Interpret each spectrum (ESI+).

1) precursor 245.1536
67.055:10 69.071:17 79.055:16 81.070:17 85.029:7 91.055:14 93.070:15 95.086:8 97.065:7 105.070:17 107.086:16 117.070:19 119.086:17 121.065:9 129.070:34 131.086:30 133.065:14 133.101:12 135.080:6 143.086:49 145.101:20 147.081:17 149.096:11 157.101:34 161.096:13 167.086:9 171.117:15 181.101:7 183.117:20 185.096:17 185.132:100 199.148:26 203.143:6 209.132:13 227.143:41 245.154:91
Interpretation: Assigned ions: 227.143 C16H19O+, 185.132 C14H17+, 157.101 C12H13+, 143.086 C11H11+, 131.086 C10H11+, 129.070 C10H9+. The ion is C16H21O2+. Observed at 405 s.

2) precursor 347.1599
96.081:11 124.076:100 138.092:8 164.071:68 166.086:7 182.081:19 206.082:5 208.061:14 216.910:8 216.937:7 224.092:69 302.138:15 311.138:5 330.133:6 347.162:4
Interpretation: Peaks explained: 224.092 C11H14NO4+, 164.071 C9H10NO2+, 124.076 C7H10NO+. Ion formula probably C18H23N2O5+. Observed at 406 s.

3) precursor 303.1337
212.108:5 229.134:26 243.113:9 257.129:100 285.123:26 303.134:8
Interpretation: Main product ions: 285.123 C16H17N2O3+, 257.129 C15H17N2O2+, 243.113 C14H15N2O2+, 229.134 C14H17N2O+, 212.108 C14H14NO+. The ion is C16H19N2O4+. Observed at 407 s.

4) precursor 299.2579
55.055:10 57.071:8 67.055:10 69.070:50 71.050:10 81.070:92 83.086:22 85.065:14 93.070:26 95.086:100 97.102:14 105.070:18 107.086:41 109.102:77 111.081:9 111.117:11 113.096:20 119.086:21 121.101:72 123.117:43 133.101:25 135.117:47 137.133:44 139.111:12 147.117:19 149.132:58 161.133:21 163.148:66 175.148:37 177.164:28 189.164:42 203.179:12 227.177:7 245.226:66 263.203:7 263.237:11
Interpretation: Peaks explained: 245.226 C18H29+, 163.148 C12H19+, 121.101 C9H13+, 109.102 C8H13+, 95.086 C7H11+, 81.070 C6H9+. The ion is C18H35O3+. Observed at 408 s.

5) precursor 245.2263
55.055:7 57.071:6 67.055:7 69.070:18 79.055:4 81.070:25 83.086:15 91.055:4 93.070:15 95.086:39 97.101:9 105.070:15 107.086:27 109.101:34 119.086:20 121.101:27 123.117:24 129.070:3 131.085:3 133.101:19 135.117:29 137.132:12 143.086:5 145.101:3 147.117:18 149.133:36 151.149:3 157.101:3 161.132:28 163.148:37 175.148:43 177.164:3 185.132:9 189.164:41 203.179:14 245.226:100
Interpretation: The ion is C18H29+. Possibly an in-source product of scan 4. Observed at 408 s.

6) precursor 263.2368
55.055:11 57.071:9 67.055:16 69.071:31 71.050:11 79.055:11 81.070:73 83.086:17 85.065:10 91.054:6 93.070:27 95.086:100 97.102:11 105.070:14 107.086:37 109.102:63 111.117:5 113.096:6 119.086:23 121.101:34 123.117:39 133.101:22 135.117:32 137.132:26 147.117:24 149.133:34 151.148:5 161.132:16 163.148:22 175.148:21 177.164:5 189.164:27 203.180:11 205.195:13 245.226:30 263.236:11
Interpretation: Main product ions: 109.102 C8H13+, 95.086 C7H11+, 81.070 C6H9+. The ion is C18H31O+. Observed at 408 s.

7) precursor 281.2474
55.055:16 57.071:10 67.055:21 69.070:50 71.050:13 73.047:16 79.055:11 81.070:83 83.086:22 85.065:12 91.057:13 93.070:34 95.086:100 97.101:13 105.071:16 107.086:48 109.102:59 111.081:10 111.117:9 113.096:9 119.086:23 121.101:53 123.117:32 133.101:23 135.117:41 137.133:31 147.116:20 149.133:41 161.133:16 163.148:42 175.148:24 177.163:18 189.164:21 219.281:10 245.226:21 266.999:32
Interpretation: Assigned ions: 109.102 C8H13+, 95.086 C7H11+, 81.070 C6H9+. The ion is C18H33O2+. Observed at 409 s.

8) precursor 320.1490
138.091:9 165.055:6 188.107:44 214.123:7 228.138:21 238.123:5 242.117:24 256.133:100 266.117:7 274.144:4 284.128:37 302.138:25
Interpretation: Fragment formulas: 302.138 C17H20NO4+, 284.128 C17H18NO3+, 256.133 C16H18NO2+, 188.107 C12H14NO+. C17H22NO5+; most likely C17H21NO5 as [M+H]+. No structure assigned. Observed at 409 s.

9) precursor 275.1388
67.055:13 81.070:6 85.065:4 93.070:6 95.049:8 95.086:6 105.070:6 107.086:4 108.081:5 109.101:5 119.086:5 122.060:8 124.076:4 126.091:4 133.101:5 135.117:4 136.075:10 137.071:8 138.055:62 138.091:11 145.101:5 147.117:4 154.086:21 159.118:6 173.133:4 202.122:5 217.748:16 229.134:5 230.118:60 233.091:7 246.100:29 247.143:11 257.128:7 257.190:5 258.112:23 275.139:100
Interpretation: Peaks explained: 258.112 C15H16NO3+, 230.118 C14H16NO2+, 154.086 C8H12NO2+, 138.055 C7H8NO2+. C15H19N2O3+; most likely C15H18N2O3 as [M+H]+. No structure assigned. Observed at 409 s.

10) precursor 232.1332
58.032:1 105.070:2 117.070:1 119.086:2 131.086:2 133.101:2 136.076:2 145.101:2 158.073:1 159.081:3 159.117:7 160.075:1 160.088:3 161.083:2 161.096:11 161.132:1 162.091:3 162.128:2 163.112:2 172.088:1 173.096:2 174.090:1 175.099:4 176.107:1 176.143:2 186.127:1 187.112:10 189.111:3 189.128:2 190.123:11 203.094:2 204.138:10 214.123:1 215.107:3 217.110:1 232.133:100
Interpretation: Fragment formulas: 204.138 C13H18NO+, 190.123 C12H16NO+, 161.096 C11H13O+. The ion is C14H18NO2+. Observed at 423 s.

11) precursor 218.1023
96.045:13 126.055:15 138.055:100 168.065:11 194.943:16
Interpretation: Fragment formulas: 168.065 C8H10NO3+, 138.055 C7H8NO2+, 126.055 C6H8NO2+, 96.045 C5H6NO+. The ion is C9H16NO5+. Class: Organooxygen compounds. Observed at 424 s.

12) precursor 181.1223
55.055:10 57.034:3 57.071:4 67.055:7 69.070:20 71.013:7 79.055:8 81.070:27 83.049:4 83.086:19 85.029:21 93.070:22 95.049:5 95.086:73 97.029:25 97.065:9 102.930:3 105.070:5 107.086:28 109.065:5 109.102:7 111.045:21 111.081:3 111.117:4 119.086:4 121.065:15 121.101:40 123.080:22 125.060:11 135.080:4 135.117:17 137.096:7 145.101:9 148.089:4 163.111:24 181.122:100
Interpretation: Peaks explained: 121.101 C9H13+, 107.086 C8H11+, 95.086 C7H11+. The ion is C11H17O2+. Observed at 427 s.

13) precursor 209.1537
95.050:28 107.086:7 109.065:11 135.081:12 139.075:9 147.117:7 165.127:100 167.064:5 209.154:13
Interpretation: Peaks explained: 165.127 C11H17O+, 135.081 C9H11O+, 95.050 C6H7O+. The ion is C13H21O2+. Observed at 427 s.

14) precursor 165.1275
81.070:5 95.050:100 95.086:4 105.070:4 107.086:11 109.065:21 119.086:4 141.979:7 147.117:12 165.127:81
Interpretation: Assigned ions: 109.065 C7H9O+, 95.050 C6H7O+. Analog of Cashmeran (CC1C(C)(C)C2=C(C(=O)CCC2)C1(C)C); mass difference -42.0470, -C3H6. Ion C11H17O+, neutral C11H16O. The link is tentative. May be an in-source fragment of scan 13. Observed at 427 s.

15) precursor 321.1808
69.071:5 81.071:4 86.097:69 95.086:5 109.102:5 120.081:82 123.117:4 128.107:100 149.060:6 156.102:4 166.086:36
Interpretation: Main product ions: 128.107 C7H14NO+, 120.081 C8H10N+. C17H25N2O4+; most likely C17H24N2O4 as [M+H]+. No structure assigned. Class: Carboxylic acids and derivatives. Observed at 428 s.
Ranked candidates for C17H24N2O4 [M+H]+: CC(=O)NC(CC(C)C)C(=O)NC(Cc1ccccc1)C(=O)O (0.20); CCC(C)C(NC(C)=O)C(=O)NC(Cc1ccccc1)C(=O)O (in silico) (0.16); other (0.64)

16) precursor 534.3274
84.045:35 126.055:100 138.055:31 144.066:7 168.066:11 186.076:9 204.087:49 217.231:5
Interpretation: Fragment formulas: 204.087 C8H14NO5+, 138.055 C7H8NO2+, 126.055 C6H8NO2+, 84.045 C4H6NO+. The ion is C26H48NO10+. Class: Organooxygen compounds. Observed at 429 s.

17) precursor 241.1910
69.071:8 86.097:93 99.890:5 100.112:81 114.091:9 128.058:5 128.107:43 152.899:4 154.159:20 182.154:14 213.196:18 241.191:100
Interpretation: Peaks explained: 128.107 C7H14NO+, 100.112 C6H14N+, 86.097 C5H12N+. C13H25N2O2+; most likely C13H24N2O2 as [M+H]+. No structure assigned. Class: Carboxylic acids and derivatives. Observed at 429 s.
Ranked candidates for C13H24N2O2 [M+H]+: 1-methyl-3,6-bis(2-methylpropyl)piperazine-2,5-dione, CC(C)CC1NC(=O)C(CC(C)C)N(C)C1=O (0.35); CCC(C)C1NC(=O)C(CC(C)C)N(C)C1=O (0.05); CCC(C)C1C(=O)NC(CC(C)C)C(=O)N1C (0.05); other (0.55)

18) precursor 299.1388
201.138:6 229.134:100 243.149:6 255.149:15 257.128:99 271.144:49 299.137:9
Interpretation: Fragment formulas: 271.144 C16H19N2O2+, 257.128 C15H17N2O2+, 255.149 C16H19N2O+, 243.149 C15H19N2O+, 229.134 C14H17N2O+. The ion is C17H19N2O3+. Observed at 432 s.

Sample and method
Organism or sample type: Calothrix sp. PCC 6303
Acquired on: Q Exactive HF
Preparation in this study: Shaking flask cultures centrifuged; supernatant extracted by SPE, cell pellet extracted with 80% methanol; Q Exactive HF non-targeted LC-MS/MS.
Study design: Twenty cyanobacterial strains were grown in shaking flasks to build reference metabolomes for microbeMASST. Supernatants were extracted by solid phase extraction and cell pellets with 80% methanol, so each strain is measured in two extract types.
Sample metadata: extract: solid phase extraction; material: culture supernatant; setting: shaking flask culture
Data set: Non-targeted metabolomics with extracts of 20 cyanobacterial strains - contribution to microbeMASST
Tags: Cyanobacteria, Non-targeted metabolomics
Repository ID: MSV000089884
